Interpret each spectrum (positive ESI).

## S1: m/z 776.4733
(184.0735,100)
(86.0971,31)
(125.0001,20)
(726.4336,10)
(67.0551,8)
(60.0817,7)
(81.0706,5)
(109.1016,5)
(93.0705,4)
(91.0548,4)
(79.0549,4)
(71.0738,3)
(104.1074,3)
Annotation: No annotation. Energy setting: 27.5.

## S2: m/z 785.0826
(277.0342,100) C13H9O7+
(303.0134,69)
(259.0238,34) C13H7O6+
(81.0342,28) C5H5O+
(275.0186,26) C13H7O7+
(231.0289,23) C12H7O5+
(221.0081,20)
(109.0288,19)
(339.0345,16)
(247.0237,15) C12H7O6+
(69.0343,14) C4H5O+
(191.0340,14)
(219.0289,12)
(203.0339,10)
(257.0083,8)
(321.0240,7) C14H9O9+
(276.0258,7)
(278.0376,7)
Annotation: [M+H]+ of C34H24O22. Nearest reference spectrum Pedunculagin, O=CC1OC(=O)c2cc(O)c(O)c(O)c2-c2c(cc(O)c(O)c2O)C(=O)OC1C1OC(=O)c2cc(O)c(O)c(O)c2-c2c(cc(O)c(O)c2O)C(=O)OCC1O; the fit is partial, so an isomer is as likely. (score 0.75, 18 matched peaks). Energy setting: 27.5.

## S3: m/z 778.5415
(184.0736,100) C5H15NO4P+
(86.0971,35) C5H12N+
(125.0001,25) C2H6O4P+
(60.0817,7) C3H10N+
(67.0551,7) C5H7+
(81.0706,7) C6H9+
(335.2582,5) C21H35O3+
(93.0705,5) C7H9+
(71.0738,5)
(321.2423,5) C20H33O3+
(79.0551,5) C6H7+
(95.0862,5) C7H11+
(98.9848,5) H4O4P+
(91.0548,3)
Annotation: Fragments are those of a phosphatidylcholine. Mass fits PC 36:6, C44H76NO8P, as [M+H]+. Energy setting: 27.5.

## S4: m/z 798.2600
(147.0441,100) C9H7O2+
(119.0494,23) C8H7O+
(91.0548,10) C7H7+
Annotation: Ion C39H44NO17+, likely [M+NH4]+ of C39H40O17; structure open. Likely class: Cinnamic acids and derivatives. Energy setting: 27.5.
Candidates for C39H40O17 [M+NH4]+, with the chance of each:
Hydropiperoside, O=C(C=Cc1ccc(O)cc1)OCC1OC(COC(=O)C=Cc2ccc(O)cc2)(OC2OC(CO)C(O)C(O)C2O)C(OC(=O)C=Cc2ccc(O)cc2)C1O (0.11)
other (0.89)

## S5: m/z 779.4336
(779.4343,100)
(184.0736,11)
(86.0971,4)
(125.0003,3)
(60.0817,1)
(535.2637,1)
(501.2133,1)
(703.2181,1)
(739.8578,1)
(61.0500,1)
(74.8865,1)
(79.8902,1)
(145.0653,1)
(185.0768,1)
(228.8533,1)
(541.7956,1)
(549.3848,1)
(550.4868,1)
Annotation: No confident match or formula. Energy setting: 27.5.

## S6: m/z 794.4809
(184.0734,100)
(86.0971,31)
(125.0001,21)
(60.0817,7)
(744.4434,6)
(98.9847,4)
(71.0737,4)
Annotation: Unassigned. Energy setting: 27.5.

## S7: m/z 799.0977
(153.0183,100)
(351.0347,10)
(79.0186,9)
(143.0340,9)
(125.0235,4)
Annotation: No confident match or formula. Energy setting: 27.5.

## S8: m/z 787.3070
(121.0651,100) C8H9O+
(201.0538,89)
(650.2231,83) C34H36NO12+
(323.0914,75) C19H15O5+
(460.1754,65) C27H26NO6+
(282.0886,36) C17H14O4+•
(265.0860,35) C17H13O3+
(488.1703,33) C28H26NO7+
(297.1121,26) C18H17O4+
(364.1179,26) C21H18NO5+
(291.0649,23) C18H11O4+
(263.0704,20) C17H11O3+
(85.0291,19) C4H5O2+
(622.2281,15) C33H36NO11+
(93.0704,14) C7H9+
(237.0912,14) C16H13O2+
(235.0753,12) C16H11O2+
(651.2261,11)
Annotation: Ion C42H47N2O13+, likely [M+H]+ of C42H46N2O13; structure open. Likely class: Lignan glycosides. Energy setting: 27.5.

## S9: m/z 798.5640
(184.0734,100) C5H15NO4P+
(86.0971,32) C5H12N+
(125.0000,24) C2H6O4P+
(60.0816,8) C3H10N+
(98.9847,4) H4O4P+
(71.0737,4)
Annotation: [M+H]+ of PC 36:4;O, C44H80NO9P. Energy setting: 27.5.

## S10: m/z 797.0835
(277.0344,100) C13H9O7+
(303.0136,88)
(259.0240,34) C13H7O6+
(81.0342,29) C5H5O+
(351.0349,24) C15H11O10+
(231.0289,22) C12H7O5+
(109.0289,16) C6H5O2+
(69.0343,16) C4H5O+
(275.0187,14) C13H7O7+
(217.0134,12)
(235.0238,12) C11H7O6+
(273.0034,11)
(245.0084,10)
(247.0241,10) C12H7O6+
(257.0084,9)
(219.0291,8) C11H7O5+
(189.0184,7)
(276.0266,7)
Annotation: Ion C35H25O22+, likely [M+H]+ of C35H24O22; structure open. Energy setting: 27.5.

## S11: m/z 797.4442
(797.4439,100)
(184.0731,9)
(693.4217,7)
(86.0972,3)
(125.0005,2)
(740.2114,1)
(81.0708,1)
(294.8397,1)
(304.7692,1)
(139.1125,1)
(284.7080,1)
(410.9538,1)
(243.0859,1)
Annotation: No annotation. Energy setting: 27.5.

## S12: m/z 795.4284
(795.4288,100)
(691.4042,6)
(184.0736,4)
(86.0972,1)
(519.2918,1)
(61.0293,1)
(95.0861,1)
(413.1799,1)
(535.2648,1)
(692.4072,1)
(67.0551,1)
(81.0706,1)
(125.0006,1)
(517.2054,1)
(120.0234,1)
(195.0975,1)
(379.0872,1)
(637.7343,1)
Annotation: Unknown. Energy setting: 27.5.

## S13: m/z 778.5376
(184.0735,100) C5H15NO4P+
(86.0971,29) C5H12N+
(125.0001,19) C2H6O4P+
(60.0817,5) C3H10N+
(71.0738,4)
(98.9847,3)
Annotation: Level 3: PC 36:6 | C44H76NO8P | [M+H]+. Energy setting: 27.5.

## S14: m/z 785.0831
(153.0183,100) C7H5O4+
(79.0185,9) C5H3O+
(143.0340,8) C6H7O4+
(337.0190,6) C14H9O10+
(125.0235,4)
Annotation: The ion is C34H25O22+. Likely class: Tannins. Energy setting: 27.5.

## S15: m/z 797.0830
(277.0341,100) C13H9O7+
(303.0133,90)
(259.0237,36) C13H7O6+
(81.0341,31) C5H5O+
(351.0344,28) C15H11O10+
(231.0287,24) C12H7O5+
(109.0288,17) C6H5O2+
(69.0343,16) C4H5O+
(275.0184,16) C13H7O7+
(235.0235,12) C11H7O6+
(247.0237,10) C12H7O6+
(257.0080,9)
(219.0286,8) C11H7O5+
(273.0032,8)
(276.0260,8)
(201.0182,7)
(333.0236,7) C15H9O9+
(217.0132,7)
Annotation: Ion C35H25O22+, likely [M+H]+ of C35H24O22; structure open. Energy setting: 27.5.

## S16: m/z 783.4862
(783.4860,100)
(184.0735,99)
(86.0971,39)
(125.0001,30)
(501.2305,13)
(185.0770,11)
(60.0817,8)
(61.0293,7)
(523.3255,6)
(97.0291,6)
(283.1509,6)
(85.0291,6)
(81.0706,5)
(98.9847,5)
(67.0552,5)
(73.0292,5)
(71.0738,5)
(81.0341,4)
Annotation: Not annotated. Energy setting: 27.5.

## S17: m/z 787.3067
(121.0651,100) C8H9O+
(201.0539,86)
(650.2233,81) C34H36NO12+
(323.0915,71) C19H15O5+
(460.1757,67) C27H26NO6+
(265.0860,34) C17H13O3+
(282.0887,33) C17H14O4+•
(488.1707,29) C28H26NO7+
(297.1123,25) C18H17O4+
(364.1181,22) C21H18NO5+
(263.0708,21) C17H11O3+
(291.0651,21) C18H11O4+
(85.0291,18) C4H5O2+
(622.2281,17) C33H36NO11+
(93.0706,16) C7H9+
(235.0756,13) C16H11O2+
(237.0910,12) C16H13O2+
(103.0547,12) C8H7+
Annotation: Ion C42H47N2O13+, likely [M+H]+ of C42H46N2O13; structure open. Likely class: Lignan glycosides. Energy setting: 27.5.

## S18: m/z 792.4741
(479.3003,100) C27H43O7+
(81.0706,95) C6H9+
(81.0342,73) C5H5O+
(67.0551,72) C5H7+
(91.0548,70) C7H7+
(285.1694,66) C15H25O5+
(79.0550,65) C6H7+
(93.0705,63) C7H9+
(559.3637,57)
(211.1329,53) C12H19O3+
(105.0704,47) C8H9+
(193.1223,47) C12H17O2+
(275.2007,47) C18H27O2+
(119.0859,42) C9H11+
(83.0862,40) C6H11+
(461.2903,39)
(107.0860,39) C8H11+
(267.1595,38) C15H23O4+
Annotation: Ion C39H70NO15+, likely [M+NH4]+ of C39H66O15; structure open. Energy setting: 27.5.

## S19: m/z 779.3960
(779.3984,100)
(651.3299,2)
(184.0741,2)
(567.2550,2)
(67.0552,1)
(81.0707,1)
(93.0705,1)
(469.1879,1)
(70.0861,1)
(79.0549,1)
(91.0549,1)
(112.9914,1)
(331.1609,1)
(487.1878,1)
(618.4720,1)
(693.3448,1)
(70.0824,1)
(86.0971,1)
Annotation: Unknown. Energy setting: 27.5.

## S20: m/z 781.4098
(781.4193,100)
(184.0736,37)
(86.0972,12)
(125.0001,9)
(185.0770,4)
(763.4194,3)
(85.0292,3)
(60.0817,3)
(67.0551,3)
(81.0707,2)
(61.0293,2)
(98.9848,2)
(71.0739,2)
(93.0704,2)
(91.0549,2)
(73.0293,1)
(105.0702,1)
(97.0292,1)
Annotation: Unknown. Energy setting: 27.5.

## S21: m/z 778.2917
(191.0704,100) C11H11O3+
(401.1234,25) C21H21O8+
(163.0755,24) C10H11O2+
(151.0392,23) C8H7O3+
(131.0493,23) C9H7O+
(103.0547,21) C8H7+
(179.0341,20) C9H7O4+
(179.0703,19) C10H11O3+
(119.0495,15) C8H7O+
(148.0518,12) C9H8O2+•
(147.0440,11) C9H7O2+
(161.0600,11) C10H9O2+
(137.0598,11) C8H9O2+
(91.0548,10) C7H7+
(151.0754,7) C9H11O2+
(167.0705,7) C9H11O3+
(219.0649,6) C12H11O4+
(176.0471,6)
Annotation: Ion C37H48NO17+, likely [M+NH4]+ of C37H44O17; structure open. Energy setting: 27.5.

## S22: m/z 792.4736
(267.1592,100) C15H23O4+
(559.3633,89)
(81.0706,71) C6H9+
(81.0342,65) C5H5O+
(541.3528,48)
(67.0551,42) C5H7+
(91.0548,40) C7H7+
(79.0550,38) C6H7+
(367.2479,33) C21H35O5+
(275.2008,30) C18H27O2+
(93.0704,30) C7H9+
(105.0703,29) C8H9+
(119.0858,27) C9H11+
(95.0497,27) C6H7O+
(95.0861,23) C7H11+
(83.0863,21) C6H11+
(69.0707,21) C5H9+
(55.0551,21) C4H7+
Annotation: Ion C39H70NO15+, likely [M+NH4]+ of C39H66O15; structure open. Energy setting: 27.5.

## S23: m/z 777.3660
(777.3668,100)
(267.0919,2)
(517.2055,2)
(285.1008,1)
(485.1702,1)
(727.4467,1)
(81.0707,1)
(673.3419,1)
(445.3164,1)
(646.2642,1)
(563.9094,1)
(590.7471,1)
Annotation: Not annotated. Energy setting: 27.5.

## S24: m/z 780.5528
(184.0734,100) C5H15NO4P+
(86.0971,34) C5H12N+
(125.0000,24) C2H6O4P+
(60.0816,7) C3H10N+
(98.9846,4) H4O4P+
(71.0738,4)
Annotation: [M+H]+ of PC 36:5, C44H78NO8P (rule-based lipid annotation). Energy setting: 27.5.

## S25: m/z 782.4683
(439.3574,100) C30H47O2+
(95.0861,62) C7H11+
(191.1795,55) C14H23+
(201.1640,50) C15H21+
(205.1953,48) C15H25+
(203.1796,44) C15H23+
(109.1016,39) C8H13+
(121.1015,37) C9H13+
(189.1639,36) C14H21+
(81.0706,32) C6H9+
(107.0860,32) C8H11+
(149.1326,31) C11H17+
(247.1695,30) C16H23O2+
(135.1170,27) C10H15+
(123.1172,24) C9H15+
(119.0859,22) C9H11+
(133.1014,22) C10H13+
(93.0705,20) C7H9+
Annotation: Ion C41H68NO13+, likely [M+NH4]+ of C41H64O13; structure open. Likely class: Prenol lipids. Energy setting: 27.5.
Candidates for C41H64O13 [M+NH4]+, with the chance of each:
Narcissiflorine, CC1(C)CCC2(C(=O)O)CCC3(C)C(=CCC4C5(C)CCC(OC6OC(C(=O)O)C(OC7OC(CO)C(O)C7O)C(O)C6O)C(C)(C)C5CCC43C)C2C1 (0.16)
Momordin Ic, CC1(C)CCC2(C(=O)O)CCC3(C)C(=CCC4C5(C)CCC(OC6OC(C(=O)O)C(O)C(OC7OCC(O)C(O)C7O)C6O)C(C)(C)C5CCC43C)C2C1 (0.11)
other (0.73)

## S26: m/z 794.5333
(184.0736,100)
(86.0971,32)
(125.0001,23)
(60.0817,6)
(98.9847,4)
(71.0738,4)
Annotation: No annotation. Energy setting: 27.5.

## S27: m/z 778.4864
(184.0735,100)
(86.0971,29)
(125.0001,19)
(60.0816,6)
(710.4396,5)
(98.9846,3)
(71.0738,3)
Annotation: No confident match or formula. Energy setting: 27.5.

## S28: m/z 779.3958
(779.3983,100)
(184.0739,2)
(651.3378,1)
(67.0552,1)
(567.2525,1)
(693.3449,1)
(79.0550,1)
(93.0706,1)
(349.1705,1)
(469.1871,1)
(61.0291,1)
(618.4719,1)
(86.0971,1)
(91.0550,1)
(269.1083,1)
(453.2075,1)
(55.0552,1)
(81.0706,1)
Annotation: No confident match or formula. Energy setting: 27.5.

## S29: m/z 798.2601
(147.0441,100) C9H7O2+
(119.0495,21) C8H7O+
(91.0549,10) C7H7+
(148.0476,3)
Annotation: Ion C39H44NO17+, likely [M+NH4]+ of C39H40O17; structure open. Likely class: Cinnamic acids and derivatives. Energy setting: 27.5.
Candidates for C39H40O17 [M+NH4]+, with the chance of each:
Hydropiperoside, O=C(C=Cc1ccc(O)cc1)OCC1OC(COC(=O)C=Cc2ccc(O)cc2)(OC2OC(CO)C(O)C(O)C2O)C(OC(=O)C=Cc2ccc(O)cc2)C1O (0.11)
other (0.89)

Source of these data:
Source given for the study: Persicaria chinensis
Instrument: Q Exactive
Study: Reference metabolome of Persicaria chinensis, several tissues, redundant spectra removed
